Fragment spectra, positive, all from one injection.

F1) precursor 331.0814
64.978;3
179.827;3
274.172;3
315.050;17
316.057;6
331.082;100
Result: Ion formula C17H15O7+; adduct and structure open. RT = 255 s.
Peaks: 315.050 C16H11O7+ (CH4 lost) | 331.082 C17H15O7+ (precursor)

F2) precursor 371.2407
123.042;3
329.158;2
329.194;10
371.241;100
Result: Ion formula C18H36NaO6+; adduct and structure open. RT = 287 s.
Peaks: 123.042 C5H8NaO2+ | 329.194 C15H30NaO6+ (C3H6 lost) | 371.241 C18H36NaO6+ (precursor)

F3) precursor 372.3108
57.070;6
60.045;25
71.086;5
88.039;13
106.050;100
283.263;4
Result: Ion formula C21H42NO4+; adduct and structure open. RT = 456 s.
Peaks: 57.070 C4H9+ | 60.045 C2H6NO+ | 71.086 C5H11+ | 88.039 C3H6NO2+ | 106.050 C3H8NO3+ | 283.263 C18H35O2+ (C3H7NO2 lost)

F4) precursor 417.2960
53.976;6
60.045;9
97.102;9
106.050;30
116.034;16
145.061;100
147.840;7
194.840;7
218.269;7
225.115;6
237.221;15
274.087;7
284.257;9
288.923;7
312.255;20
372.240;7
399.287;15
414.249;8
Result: Likely formula C21H40N2O6 ([M+H]+, ion C21H41N2O6+). RT = 361 s.
Candidates for C21H40N2O6 [M+H]+, with the chance of each: 14% CCCCCCCCCCCCCC(O)CC(=O)NCC(=O)NC(CO)C(=O)O (in silico) | 6% CC(C)CCCCCCCCCCC(O)CC(=O)NCC(=O)NC(CO)C(=O)O (in silico) | 80% not listed
Peaks: 60.045 C2H6NO+ | 97.102 C7H13+ | 106.050 C3H8NO3+ | 116.034 C4H6NO3+ | 145.061 C5H9N2O3+ | 237.221 C16H29O+ (C5H12N2O5 lost) | 312.255 C18H34NO3+ (C3H7NO3 lost) | 399.287 C21H39N2O5+ (H2O lost)

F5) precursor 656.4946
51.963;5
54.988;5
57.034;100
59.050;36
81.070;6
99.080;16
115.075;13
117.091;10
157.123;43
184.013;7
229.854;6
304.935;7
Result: Likely formula C33H66O11 ([M+NH4]+, ion C33H70NO11+). Likely class: Organooxygen compounds. RT = 395 s.
Candidates for C33H66O11 [M+NH4]+, with the chance of each: 10% C=CCOCC(C)OCC(C)OCC(C)OCC(C)OCC(C)OCC(C)OCC(C)OCC(C)OCC(C)OCC(C)O (in silico) | 8% C=CCOC(C)COC(C)COC(C)COC(C)COC(C)COC(C)COC(C)COC(C)COC(C)COC(C)CO (in silico) | 3% CCC(C)(C)C(=O)OCC(C)OCC(C)OCC(C)OCC(C)OCC(C)OCC(C)OCC(C)OCC(C)OCC(C)O | 3% C=CCOCCCOCCCOCCCOCCCOCCCOCCCOCCCOCCCOCCCOCC(C)O | 76% not listed
Peaks: 57.034 C3H5O+ | 59.050 C3H7O+ | 81.070 C6H9+ | 99.080 C6H11O+ | 115.075 C6H11O2+ | 117.091 C6H13O2+ | 157.123 C9H17O2+

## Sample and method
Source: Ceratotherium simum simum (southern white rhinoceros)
MS platform: Q Exactive
Run details: sex: female; material: feces; setting: zoo; method: C18 reverse phase, positive ESI, Q Exactive; health: healthy; extract: methanol-water (1:1); latitude and longitude as deposited: 32.88 N, 117.23 W
Project: SD Zoo - Rhino fecal samples 2019
